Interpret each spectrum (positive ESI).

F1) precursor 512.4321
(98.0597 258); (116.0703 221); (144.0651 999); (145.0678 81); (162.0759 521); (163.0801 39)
C30H57NO5, [M+H]+, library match (level 2). SMILES CCCCCCCCCCCCCCCCCCCCCCCC(=O)NC(CCCC(=O)O)C(=O)O Chain isomers are possible. tR 595 s.
Assigned peaks: 98.0597 C5H8NO+; 116.0703 C5H10NO2+; 144.0651 C6H10NO3+; 162.0759 C6H12NO4+

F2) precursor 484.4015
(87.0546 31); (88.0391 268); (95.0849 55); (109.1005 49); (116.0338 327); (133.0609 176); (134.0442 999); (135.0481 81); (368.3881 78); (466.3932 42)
Likely formula C28H53NO5 ([M+H]+, ion C28H54NO5+). Likely class: Carboxylic acids and derivatives. Confidence 0.98. tR 596 s.
Assigned peaks: 88.0391 C3H6NO2+; 95.0849 C7H11+; 109.1005 C8H13+; 116.0338 C4H6NO3+; 134.0442 C4H8NO4+; 368.3881 C24H50NO+

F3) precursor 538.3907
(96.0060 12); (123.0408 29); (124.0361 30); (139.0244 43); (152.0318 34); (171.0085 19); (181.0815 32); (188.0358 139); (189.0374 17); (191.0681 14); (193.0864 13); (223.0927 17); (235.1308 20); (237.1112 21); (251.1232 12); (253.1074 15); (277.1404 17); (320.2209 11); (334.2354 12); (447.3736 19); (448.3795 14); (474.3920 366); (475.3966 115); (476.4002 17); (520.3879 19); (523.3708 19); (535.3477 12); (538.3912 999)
Likely formula C29H57NO4S ([M+Na]+, ion C29H57NNaO4S+). This ion alone may not settle the call. Confidence 0.92. tR 605 s.
Assigned peaks: 124.0361 C4H7NNaO2+; 152.0318 C5H7NNaO3+; 171.0085 C5H8NaO3S+; 223.0927 C10H16NaO4+; 235.1308 C12H20NaO3+; 474.3920 C28H53NNaO3+; 538.3912 precursor

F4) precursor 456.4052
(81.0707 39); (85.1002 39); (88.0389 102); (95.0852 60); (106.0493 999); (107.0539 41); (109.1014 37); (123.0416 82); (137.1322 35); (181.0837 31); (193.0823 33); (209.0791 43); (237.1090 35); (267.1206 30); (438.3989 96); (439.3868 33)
C27H53NO4, [M+H]+, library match (level 2). SMILES CCCCCCCCCCCCCCCCCCCCCCCC(=O)NC(CO)C(=O)O The spectrum does not place double bonds or branches. tR 606 s.
Assigned peaks: 85.1002 C6H13+; 88.0389 C3H6NO2+; 95.0852 C7H11+; 106.0493 C3H8NO3+; 109.1014 C8H13+; 137.1322 C10H17+

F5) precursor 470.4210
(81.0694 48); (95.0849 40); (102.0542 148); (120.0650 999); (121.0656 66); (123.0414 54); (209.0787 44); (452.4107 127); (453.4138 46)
Level 2: Thr-C24:0 | C28H55NO4 | [M+H]+ | O=C(O)C(NC(=O)CCCCCCCCCCCCCCCCCCCCCCC)C(C)O Chain isomers are possible. tR 607 s.
Assigned peaks: 95.0849 C7H11+; 102.0542 C4H8NO2+; 120.0650 C4H10NO3+

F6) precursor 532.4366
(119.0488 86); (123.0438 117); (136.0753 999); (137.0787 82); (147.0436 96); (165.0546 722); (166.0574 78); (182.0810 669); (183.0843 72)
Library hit: CCCCCCCCCCCCCCCCCCCCCCCC(=O)NC(Cc1ccc(O)cc1)C(=O)O; C33H57NO4; [M+H]+. Chain isomers are possible. tR 607 s.
Assigned peaks: 119.0488 C8H7O+; 136.0753 C8H10NO+; 147.0436 C9H7O2+; 165.0546 C9H9O3+; 182.0810 C9H12NO3+

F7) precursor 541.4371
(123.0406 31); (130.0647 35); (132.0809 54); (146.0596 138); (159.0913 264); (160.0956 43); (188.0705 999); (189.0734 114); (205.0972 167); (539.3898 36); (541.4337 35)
C34H56N2O3, seen as [M+H]+. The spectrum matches Trp-C23:0, CCCCCCCCCCCCCCCCCCCCCCC(=O)NC(Cc1c[nH]c2ccccc12)C(=O)O (MSI level 2). Branching and double-bond position are not determined by this spectrum. tR 616 s.
Assigned peaks: 130.0647 C9H8N+; 132.0809 C9H10N+; 146.0596 C9H8NO+; 159.0913 C10H11N2+; 188.0705 C11H10NO2+; 205.0972 C11H13N2O2+; 541.4337 precursor

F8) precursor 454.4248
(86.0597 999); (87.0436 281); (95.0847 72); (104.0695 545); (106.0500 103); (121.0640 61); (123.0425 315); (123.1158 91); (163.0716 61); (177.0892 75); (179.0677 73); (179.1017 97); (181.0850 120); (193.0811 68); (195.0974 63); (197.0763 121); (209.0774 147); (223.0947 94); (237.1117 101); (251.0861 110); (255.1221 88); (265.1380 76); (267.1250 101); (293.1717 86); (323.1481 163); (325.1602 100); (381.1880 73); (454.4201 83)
Likely formula C28H55NO3 ([M+H]+, ion C28H56NO3+). Confidence 0.93. tR 624 s.
Assigned peaks: 86.0597 C4H8NO+; 87.0436 C4H7O2+; 95.0847 C7H11+; 104.0695 C4H10NO2+; 106.0500 C3H8NO3+; 121.0640 C8H9O+; 123.1158 C9H15+; 454.4201 precursor

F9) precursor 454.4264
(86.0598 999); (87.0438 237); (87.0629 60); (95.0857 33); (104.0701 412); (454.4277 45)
Composition C28H56NO3+; not identified further. Confidence 0.99. tR 627 s.
Assigned peaks: 86.0598 C4H8NO+; 87.0438 C4H7O2+; 104.0701 C4H10NO2+; 454.4277 precursor

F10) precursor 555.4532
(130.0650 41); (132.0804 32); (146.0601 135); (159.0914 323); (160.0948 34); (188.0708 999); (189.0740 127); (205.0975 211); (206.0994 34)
Composition C35H59N2O3+; not identified further. Confidence 1.00. tR 631 s.
Assigned peaks: 130.0650 C9H8N+; 146.0601 C9H8NO+; 159.0914 C10H11N2+; 188.0708 C11H10NO2+

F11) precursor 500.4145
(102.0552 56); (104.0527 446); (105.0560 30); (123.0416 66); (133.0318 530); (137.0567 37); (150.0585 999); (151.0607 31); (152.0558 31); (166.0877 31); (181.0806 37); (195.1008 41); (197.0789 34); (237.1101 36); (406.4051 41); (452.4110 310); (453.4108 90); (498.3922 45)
C29H57NO3S, [M+H]+, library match (level 2). SMILES CCCCCCCCCCCCCCCCCCCCCCCC(=O)NC(CCSC)C(=O)O The spectrum does not place double bonds or branches. tR 638 s.
Assigned peaks: 102.0552 C4H8NO2+; 104.0527 C4H10NS+; 133.0318 C5H9O2S+; 150.0585 C5H12NO2S+; 195.1008 C11H15O3+

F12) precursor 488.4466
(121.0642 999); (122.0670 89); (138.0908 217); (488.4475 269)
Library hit: N-Tetracosanoyltyramine; C32H57NO2; [M+H]+; CCCCCCCCCCCCCCCCCCCCCCCC(=O)NCCc1ccc(O)cc1. Branching and double-bond position are not determined by this spectrum. tR 648 s.
Assigned peaks: 121.0642 C8H9O+; 138.0908 C8H12NO+; 488.4475 precursor

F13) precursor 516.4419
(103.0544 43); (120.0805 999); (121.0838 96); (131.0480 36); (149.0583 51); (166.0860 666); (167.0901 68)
[M+H]+ of C33H57NO3; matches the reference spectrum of c1ccc(CC(NC(=O)CCCCCCCCCCCCCCCCCCCCCCC)C(=O)O)cc1. Chain, branch and double-bond positions are not determined. tR 649 s.
Assigned peaks: 103.0544 C8H7+; 120.0805 C8H10N+; 131.0480 C9H7O+; 149.0583 C9H9O2+; 166.0860 C9H12NO2+

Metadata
Acquired on: maXis
Material: synthetic N-acyl amide mixture from C24:0 fatty acid
Run type: standard
Method: LC-MS/MS positive mode, maXis Q-ToF
Study: Synthetic mixtures of acyl amides
Accession: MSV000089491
